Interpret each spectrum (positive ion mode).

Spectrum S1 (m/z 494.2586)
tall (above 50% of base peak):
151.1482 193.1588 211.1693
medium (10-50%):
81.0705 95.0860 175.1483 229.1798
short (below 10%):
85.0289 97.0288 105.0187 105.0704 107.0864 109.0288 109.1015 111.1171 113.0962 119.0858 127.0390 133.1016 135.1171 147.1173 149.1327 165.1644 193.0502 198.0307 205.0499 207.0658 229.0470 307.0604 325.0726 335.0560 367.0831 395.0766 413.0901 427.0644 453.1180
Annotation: Ion C22H40NO11+, likely [M+NH4]+ of C22H36O11; structure open. Elutes at 4.0 min.
Peak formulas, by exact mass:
- 229.1798 = C13H25O3+
- 211.1693 = C13H23O2+
- 207.0658 = C11H11O4+
- 205.0499 = C11H9O4+
- 193.1588 = C13H21O+
- 175.1483 = C13H19+
- 151.1482 = C11H19+
- 149.1327 = C11H17+
- 147.1173 = C11H15+
- 135.1171 = C10H15+
- 133.1016 = C10H13+
- 127.0390 = C6H7O3+
- 109.1015 = C8H13+
- 95.0860 = C7H11+
- 85.0289 = C4H5O2+
- 81.0705 = C6H9+

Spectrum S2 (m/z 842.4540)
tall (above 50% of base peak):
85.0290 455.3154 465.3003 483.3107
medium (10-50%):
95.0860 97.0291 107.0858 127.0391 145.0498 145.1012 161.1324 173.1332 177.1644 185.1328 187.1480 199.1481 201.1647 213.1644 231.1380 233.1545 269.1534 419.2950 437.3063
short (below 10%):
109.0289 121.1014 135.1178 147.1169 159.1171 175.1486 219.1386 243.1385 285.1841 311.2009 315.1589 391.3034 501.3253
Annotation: Ion C42H68NO16+, likely [M+NH4]+ of C42H64O16; structure open. Elutes at 4.1 min.
Peak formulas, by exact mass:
- 483.3107 = C30H43O5+
- 465.3003 = C30H41O4+
- 455.3154 = C29H43O4+
- 437.3063 = C29H41O3+
- 419.2950 = C29H39O2+
- 315.1589 = C19H23O4+
- 311.2009 = C21H27O2+
- 269.1534 = C18H21O2+
- 243.1385 = C16H19O2+
- 233.1545 = C15H21O2+
- 231.1380 = C15H19O2+
- 219.1386 = C14H19O2+
- 213.1644 = C16H21+
- 201.1647 = C15H21+
- 199.1481 = C15H19+
- 187.1480 = C14H19+
- 185.1328 = C14H17+
- 177.1644 = C13H21+
- 175.1486 = C13H19+
- 173.1332 = C13H17+
- 161.1324 = C12H17+
- 159.1171 = C12H15+
- 147.1169 = C11H15+
- 145.1012 = C11H13+
- 145.0498 = C6H9O4+
- 135.1178 = C10H15+
- 127.0391 = C6H7O3+
- 121.1014 = C9H13+
- 109.0289 = C6H5O2+
- 107.0858 = C8H11+
- 97.0291 = C5H5O2+
- 95.0860 = C7H11+
- 85.0290 = C4H5O2+

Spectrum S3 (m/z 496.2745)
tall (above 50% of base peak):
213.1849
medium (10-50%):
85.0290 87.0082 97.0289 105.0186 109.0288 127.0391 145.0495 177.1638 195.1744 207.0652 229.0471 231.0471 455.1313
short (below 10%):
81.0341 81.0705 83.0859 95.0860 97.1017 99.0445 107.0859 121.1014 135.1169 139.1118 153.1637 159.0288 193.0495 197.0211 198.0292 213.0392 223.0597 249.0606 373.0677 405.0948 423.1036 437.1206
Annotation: Ion C22H42NO11+, likely [M+NH4]+ of C22H38O11; structure open. Elutes at 4.3 min.
Peak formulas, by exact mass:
- 223.0597 = C11H11O5+
- 213.1849 = C13H25O2+
- 207.0652 = C11H11O4+
- 195.1744 = C13H23O+
- 177.1638 = C13H21+
- 159.0288 = C6H7O5+
- 153.1637 = C11H21+
- 145.0495 = C6H9O4+
- 135.1169 = C10H15+
- 127.0391 = C6H7O3+
- 121.1014 = C9H13+
- 109.0288 = C6H5O2+
- 105.0186 = C3H5O4+
- 99.0445 = C5H7O2+
- 97.1017 = C7H13+
- 97.0289 = C5H5O2+
- 95.0860 = C7H11+
- 87.0082 = C3H3O3+
- 85.0290 = C4H5O2+
- 83.0859 = C6H11+
- 81.0705 = C6H9+
- 81.0341 = C5H5O+

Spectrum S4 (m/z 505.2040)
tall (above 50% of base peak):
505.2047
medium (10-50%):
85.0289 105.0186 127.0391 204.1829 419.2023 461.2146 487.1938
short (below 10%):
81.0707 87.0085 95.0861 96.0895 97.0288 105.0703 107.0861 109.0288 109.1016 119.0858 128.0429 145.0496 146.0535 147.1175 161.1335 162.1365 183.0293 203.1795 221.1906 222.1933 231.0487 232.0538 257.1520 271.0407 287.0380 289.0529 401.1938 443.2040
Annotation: Ion C24H34NaO10+, likely [M+Na]+ of C24H34O10; structure open. Elutes at 4.3 min.
Peak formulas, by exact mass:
- 505.2047 = C24H34NaO10+ precursor
- 487.1938 = C24H32NaO9+ (H2O lost)
- 461.2146 = C23H34NaO8+ (CO2 lost)
- 443.2040 = C23H32NaO7+ (CH2O3 lost)
- 401.1938 = C21H30NaO6+ (C3H4O4 lost)
- 289.0529 = C9H14NaO9+
- 287.0380 = C9H12NaO9+
- 257.1520 = C15H22NaO2+
- 231.0487 = C7H12NaO7+
- 221.1906 = C15H25O+
- 203.1795 = C15H23+
- 183.0293 = C8H7O5+
- 161.1335 = C12H17+
- 147.1175 = C11H15+
- 145.0496 = C6H9O4+
- 127.0391 = C6H7O3+
- 119.0858 = C9H11+
- 109.1016 = C8H13+
- 109.0288 = C6H5O2+
- 107.0861 = C8H11+
- 105.0703 = C8H9+
- 105.0186 = C3H5O4+
- 97.0288 = C5H5O2+
- 95.0861 = C7H11+
- 87.0085 = C3H3O3+
- 85.0289 = C4H5O2+
- 81.0707 = C6H9+

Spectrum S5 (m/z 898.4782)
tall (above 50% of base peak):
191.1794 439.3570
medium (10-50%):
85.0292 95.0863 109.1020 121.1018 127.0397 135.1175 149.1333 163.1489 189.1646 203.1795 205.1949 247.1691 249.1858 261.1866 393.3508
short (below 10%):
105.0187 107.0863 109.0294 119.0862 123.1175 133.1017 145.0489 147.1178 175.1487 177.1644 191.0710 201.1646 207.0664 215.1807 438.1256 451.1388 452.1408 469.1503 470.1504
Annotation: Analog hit: Wedelin | CC1(C)CCC2(C(=O)OC3OC(CO)C(O)C(O)C3O)CCC3(C)C(=CCC4C5(C)CCC(OC6OC(C(=O)O)C(O)C(O)C6O)C(C)(C)C5CCC43C)C2C1 | [M+NH4]+ | delta +86.0004 | +C3H2O3. Ion C45H72NO17+, neutral C45H68O17. Reads as a malonyl group added. The link is tentative. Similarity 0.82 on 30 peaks. Elutes at 4.6 min.
Peak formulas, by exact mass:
- 439.3570 = C30H47O2+
- 261.1866 = C17H25O2+
- 249.1858 = C16H25O2+
- 247.1691 = C16H23O2+
- 215.1807 = C16H23+
- 205.1949 = C15H25+
- 203.1795 = C15H23+
- 201.1646 = C15H21+
- 191.1794 = C14H23+
- 191.0710 = C11H11O3+
- 189.1646 = C14H21+
- 177.1644 = C13H21+
- 175.1487 = C13H19+
- 163.1489 = C12H19+
- 149.1333 = C11H17+
- 147.1178 = C11H15+
- 135.1175 = C10H15+
- 133.1017 = C10H13+
- 127.0397 = C6H7O3+
- 123.1175 = C9H15+
- 121.1018 = C9H13+
- 119.0862 = C9H11+
- 109.1020 = C8H13+
- 107.0863 = C8H11+
- 95.0863 = C7H11+
- 85.0292 = C4H5O2+

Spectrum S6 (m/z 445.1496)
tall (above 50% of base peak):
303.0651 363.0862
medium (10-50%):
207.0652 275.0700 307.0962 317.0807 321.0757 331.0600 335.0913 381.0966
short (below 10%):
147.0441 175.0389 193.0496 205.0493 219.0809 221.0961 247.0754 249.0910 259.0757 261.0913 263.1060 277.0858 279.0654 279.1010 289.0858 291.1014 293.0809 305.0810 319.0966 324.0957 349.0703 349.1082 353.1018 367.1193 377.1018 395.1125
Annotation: Ion C23H25O9+, likely [M+H]+ of C23H24O9; structure open. This ion alone may not settle the call. Elutes at 4.9 min.
Peak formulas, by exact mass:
- 395.1125 = C22H19O7+ (CH6O2 lost)
- 381.0966 = C21H17O7+ (C2H8O2 lost)
- 363.0862 = C21H15O6+ (C2H10O3 lost)
- 353.1018 = C20H17O6+ (C3H8O3 lost)
- 349.0703 = C20H13O6+ (C3H12O3 lost)
- 335.0913 = C20H15O5+ (C3H10O4 lost)
- 331.0600 = C20H11O5+ (C3H14O4 lost)
- 317.0807 = C20H13O4+ (C3H12O5 lost)
- 307.0962 = C19H15O4+ (C4H10O5 lost)
- 293.0809 = C18H13O4+ (C5H12O5 lost)
- 291.1014 = C19H15O3+ (C4H10O6 lost)
- 277.0858 = C18H13O3+ (C5H12O6 lost)
- 249.0910 = C17H13O2+ (C6H12O7 lost)
- 247.0754 = C17H11O2+ (C6H14O7 lost)
- 207.0652 = C11H11O4+
- 193.0496 = C10H9O4+
- 175.0389 = C10H7O3+

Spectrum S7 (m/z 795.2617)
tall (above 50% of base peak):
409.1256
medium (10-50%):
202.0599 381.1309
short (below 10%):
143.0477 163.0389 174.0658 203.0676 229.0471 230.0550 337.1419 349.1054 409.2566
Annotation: Ion formula C42H44NaO14+; adduct and structure open. Elutes at 5.0 min.
Peak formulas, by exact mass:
- 409.1256 = C21H22NaO7+
- 381.1309 = C20H22NaO6+
- 229.0471 = C11H10NaO4+
- 203.0676 = C10H12NaO3+
- 202.0599 = C10H11NaO3+•
- 163.0389 = C9H7O3+

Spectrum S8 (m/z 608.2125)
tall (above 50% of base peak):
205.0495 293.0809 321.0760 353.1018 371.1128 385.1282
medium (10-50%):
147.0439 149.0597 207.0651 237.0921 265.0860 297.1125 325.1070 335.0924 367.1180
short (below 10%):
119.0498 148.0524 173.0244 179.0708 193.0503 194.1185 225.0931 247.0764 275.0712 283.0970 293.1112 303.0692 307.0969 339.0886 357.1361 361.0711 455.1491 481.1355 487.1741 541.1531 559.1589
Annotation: Ion C32H34NO11+, likely [M+NH4]+ of C32H30O11; structure open. Elutes at 5.3 min.
Peak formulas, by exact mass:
- 455.1491 = C28H23O6+ (C4H11NO5 lost)
- 385.1282 = C21H21O7+
- 371.1128 = C20H19O7+
- 367.1180 = C21H19O6+
- 361.0711 = C21H13O6+
- 353.1018 = C20H17O6+
- 335.0924 = C20H15O5+
- 325.1070 = C19H17O5+
- 321.0760 = C19H13O5+
- 307.0969 = C19H15O4+
- 297.1125 = C18H17O4+
- 293.0809 = C18H13O4+
- 283.0970 = C17H15O4+
- 275.0712 = C18H11O3+
- 265.0860 = C17H13O3+
- 247.0764 = C17H11O2+
- 237.0921 = C16H13O2+
- 207.0651 = C11H11O4+
- 205.0495 = C11H9O4+
- 194.1185 = C11H16NO2+
- 193.0503 = C10H9O4+
- 179.0708 = C10H11O3+
- 149.0597 = C9H9O2+
- 147.0439 = C9H7O2+
- 119.0498 = C8H7O+

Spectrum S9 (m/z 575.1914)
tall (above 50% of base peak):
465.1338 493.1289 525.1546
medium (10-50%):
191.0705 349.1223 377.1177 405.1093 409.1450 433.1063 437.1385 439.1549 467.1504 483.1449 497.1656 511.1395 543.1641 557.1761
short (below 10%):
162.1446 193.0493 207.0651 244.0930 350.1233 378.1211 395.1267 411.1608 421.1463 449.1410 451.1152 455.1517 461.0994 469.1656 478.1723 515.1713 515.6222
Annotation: Ion C32H31O10+, likely [M+H]+ of C32H30O10; structure open. Elutes at 5.5 min.
Peak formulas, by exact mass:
- 525.1546 = C31H25O8+ (CH6O2 lost)
- 515.1713 = C30H27O8+ (C2H4O2 lost)
- 511.1395 = C30H23O8+ (C2H8O2 lost)
- 493.1289 = C30H21O7+ (C2H10O3 lost)
- 483.1449 = C29H23O7+ (C3H8O3 lost)
- 469.1656 = C29H25O6+ (C3H6O4 lost)
- 467.1504 = C29H23O6+ (C3H8O4 lost)
- 465.1338 = C29H21O6+ (C3H10O4 lost)
- 455.1517 = C28H23O6+ (C4H8O4 lost)
- 449.1410 = C29H21O5+ (C3H10O5 lost)
- 439.1549 = C28H23O5+ (C4H8O5 lost)
- 437.1385 = C28H21O5+ (C4H10O5 lost)
- 411.1608 = C27H23O4+ (C5H8O6 lost)
- 409.1450 = C27H21O4+ (C5H10O6 lost)
- 377.1177 = C26H17O3+ (C6H14O7 lost)
- 349.1223 = C25H17O2+
- 207.0651 = C11H11O4+
- 193.0493 = C10H9O4+
- 191.0705 = C11H11O3+

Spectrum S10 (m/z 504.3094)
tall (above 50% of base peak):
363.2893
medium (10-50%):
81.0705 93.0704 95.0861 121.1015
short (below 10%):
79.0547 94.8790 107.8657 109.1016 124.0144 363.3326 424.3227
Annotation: lysophosphatidylethanolamine; LPE 20:3; C25H46NO7P; [M+H]+. The chain is known only by its carbons and double bonds. Elutes at 5.7 min.
Peak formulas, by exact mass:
- 363.2893 = C23H39O3+ (C2H8NO4P lost)
- 121.1015 = C9H13+
- 109.1016 = C8H13+
- 95.0861 = C7H11+
- 93.0704 = C7H9+
- 81.0705 = C6H9+

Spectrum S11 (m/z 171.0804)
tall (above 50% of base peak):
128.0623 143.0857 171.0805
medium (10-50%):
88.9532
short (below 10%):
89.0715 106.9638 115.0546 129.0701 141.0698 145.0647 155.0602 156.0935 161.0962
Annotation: Ion formula C12H11O+; adduct and structure open. Elutes at 6.0 min.
Peak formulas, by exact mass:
- 171.0805 = C12H11O+ precursor
- 145.0647 = C10H9O+ (C2H2 lost)
- 143.0857 = C11H11+ (CO lost)
- 128.0623 = C10H8+•
- 115.0546 = C9H7+ (C3H4O lost)

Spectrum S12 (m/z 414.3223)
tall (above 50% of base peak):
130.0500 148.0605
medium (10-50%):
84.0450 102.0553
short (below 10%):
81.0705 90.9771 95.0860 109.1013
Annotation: Glu-C18:0, C23H43NO5, [M+H]+, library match (level 2). SMILES CCCCCCCCCCCCCCCCCC(=O)NC(CCC(=O)O)C(=O)O Chain isomers are possible. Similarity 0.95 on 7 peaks. Elutes at 8.1 min.
Peak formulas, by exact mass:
- 148.0605 = C5H10NO4+
- 130.0500 = C5H8NO3+
- 109.1013 = C8H13+
- 102.0553 = C4H8NO2+
- 95.0860 = C7H11+
- 84.0450 = C4H6NO+
- 81.0705 = C6H9+

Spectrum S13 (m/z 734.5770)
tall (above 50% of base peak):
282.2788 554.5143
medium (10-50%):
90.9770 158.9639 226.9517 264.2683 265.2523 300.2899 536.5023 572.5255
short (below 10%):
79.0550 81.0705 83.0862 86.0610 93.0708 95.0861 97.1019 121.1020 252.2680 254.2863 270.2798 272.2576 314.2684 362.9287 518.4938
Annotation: Ion C40H80NO10+, likely [M+H]+ of C40H79NO10; structure open. Class: Sphingolipids. Elutes at 10.8 min.
Peak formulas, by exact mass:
- 572.5255 = C34H70NO5+ (C6H10O5 lost)
- 554.5143 = C34H68NO4+ (C6H12O6 lost)
- 300.2899 = C18H38NO2+
- 282.2788 = C18H36NO+
- 270.2798 = C17H36NO+
- 265.2523 = C18H33O+
- 264.2683 = C18H34N+

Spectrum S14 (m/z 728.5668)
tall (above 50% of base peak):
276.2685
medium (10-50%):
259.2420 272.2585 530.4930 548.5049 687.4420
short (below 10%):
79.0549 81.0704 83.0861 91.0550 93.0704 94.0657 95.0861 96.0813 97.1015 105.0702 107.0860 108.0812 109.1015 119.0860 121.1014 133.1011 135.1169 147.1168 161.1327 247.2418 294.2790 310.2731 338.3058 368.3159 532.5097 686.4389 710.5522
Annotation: Lipid HexCer 35:2;O3 (C41H77NO9, [M+H]+); chains and positions are not fixed. Elutes at 11.2 min.
Peak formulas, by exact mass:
- 548.5049 = C35H66NO3+ (C6H12O6 lost)
- 532.5097 = C35H66NO2+ (C6H12O7 lost)
- 530.4930 = C35H64NO2+ (C6H14O7 lost)
- 368.3159 = C22H42NO3+
- 294.2790 = C19H36NO+
- 276.2685 = C19H34N+
- 272.2585 = C16H34NO2+
- 259.2420 = C19H31+
- 147.1168 = C11H15+
- 133.1011 = C10H13+
- 121.1014 = C9H13+
- 108.0812 = C7H10N+
- 105.0702 = C8H9+
- 97.1015 = C7H13+
- 96.0813 = C6H10N+
- 95.0861 = C7H11+
- 93.0704 = C7H9+
- 81.0704 = C6H9+
- 79.0549 = C6H7+

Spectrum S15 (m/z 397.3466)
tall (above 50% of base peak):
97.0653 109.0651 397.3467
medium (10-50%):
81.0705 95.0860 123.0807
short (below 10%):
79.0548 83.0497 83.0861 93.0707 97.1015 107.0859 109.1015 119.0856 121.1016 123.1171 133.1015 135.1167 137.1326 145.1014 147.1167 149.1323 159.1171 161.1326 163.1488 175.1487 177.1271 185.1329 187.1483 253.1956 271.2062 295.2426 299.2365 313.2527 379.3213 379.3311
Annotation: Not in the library, but it fragments like Brassicasterol (CC(C)C(C)C=CC(C)C1CCC2C3CC=C4CC(O)CCC4(C)C3CCC12C) offset by -2.0157 = -H2. Ion C28H45O+, neutral C28H44O. Most simply two fewer hydrogens (one more ring or double bond), position undetermined. Treat the relationship as a lead only. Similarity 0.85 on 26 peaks. Elutes at 11.9 min.
Peak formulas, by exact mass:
- 397.3467 = C28H45O+ precursor
- 187.1483 = C14H19+
- 185.1329 = C14H17+
- 177.1271 = C12H17O+
- 161.1326 = C12H17+
- 159.1171 = C12H15+
- 149.1323 = C11H17+
- 147.1167 = C11H15+
- 145.1014 = C11H13+
- 137.1326 = C10H17+
- 135.1167 = C10H15+
- 133.1015 = C10H13+
- 123.1171 = C9H15+
- 123.0807 = C8H11O+
- 121.1016 = C9H13+
- 119.0856 = C9H11+
- 109.0651 = C7H9O+
- 107.0859 = C8H11+
- 97.1015 = C7H13+
- 97.0653 = C6H9O+
- 95.0860 = C7H11+
- 93.0707 = C7H9+
- 83.0861 = C6H11+
- 83.0497 = C5H7O+
- 81.0705 = C6H9+
- 79.0548 = C6H7+

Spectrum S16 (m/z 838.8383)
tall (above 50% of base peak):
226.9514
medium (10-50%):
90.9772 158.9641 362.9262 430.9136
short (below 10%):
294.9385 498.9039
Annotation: Unassigned. Elutes at 12.3 min.

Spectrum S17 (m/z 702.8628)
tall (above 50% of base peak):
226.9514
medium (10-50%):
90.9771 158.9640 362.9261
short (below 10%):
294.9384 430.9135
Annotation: Not annotated. Elutes at 13.5 min.

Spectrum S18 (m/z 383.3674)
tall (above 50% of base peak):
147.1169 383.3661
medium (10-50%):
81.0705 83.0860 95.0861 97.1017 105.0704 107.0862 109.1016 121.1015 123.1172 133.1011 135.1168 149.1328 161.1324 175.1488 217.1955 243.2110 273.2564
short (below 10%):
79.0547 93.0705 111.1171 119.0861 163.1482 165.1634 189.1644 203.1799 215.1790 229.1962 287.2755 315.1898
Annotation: Ion formula C28H47+; adduct and structure open. Elutes at 13.8 min.
Structure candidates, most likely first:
- Campesterol, CC(C)C(C)CCC(C)C1CCC2C3CC=C4CC(O)CCC4(C)C3CCC12C as [M+H-H2O]+: 0.26
- 6alpha-hydroxycampestanol, CC(C)C(C)CCC(C)C1CCC2C3CC(O)C4CC(O)CCC4(C)C3CCC12C as [M+H-2H2O]+: 0.04
- other: 0.70
Peak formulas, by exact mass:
- 383.3661 = C28H47+ precursor
- 243.2110 = C18H27+ (C10H20 lost)
- 229.1962 = C17H25+ (C11H22 lost)
- 217.1955 = C16H25+ (C12H22 lost)
- 215.1790 = C16H23+ (C12H24 lost)
- 203.1799 = C15H23+ (C13H24 lost)
- 189.1644 = C14H21+ (C14H26 lost)
- 175.1488 = C13H19+
- 165.1634 = C12H21+
- 163.1482 = C12H19+
- 161.1324 = C12H17+
- 149.1328 = C11H17+
- 147.1169 = C11H15+
- 135.1168 = C10H15+
- 133.1011 = C10H13+
- 123.1172 = C9H15+
- 121.1015 = C9H13+
- 119.0861 = C9H11+
- 111.1171 = C8H15+
- 109.1016 = C8H13+
- 107.0862 = C8H11+
- 105.0704 = C8H9+
- 97.1017 = C7H13+
- 95.0861 = C7H11+
- 93.0705 = C7H9+
- 83.0860 = C6H11+
- 81.0705 = C6H9+
- 79.0547 = C6H7+

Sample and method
Species: Stachytarpheta cayennensis
Instrument: Q Exactive
Sample: latitude and longitude as deposited: 21.62 N, 158.02 W; extract: methanol-water (4:1); material: plant; method: C18 reverse phase, positive mode, Q Exactive
Dataset: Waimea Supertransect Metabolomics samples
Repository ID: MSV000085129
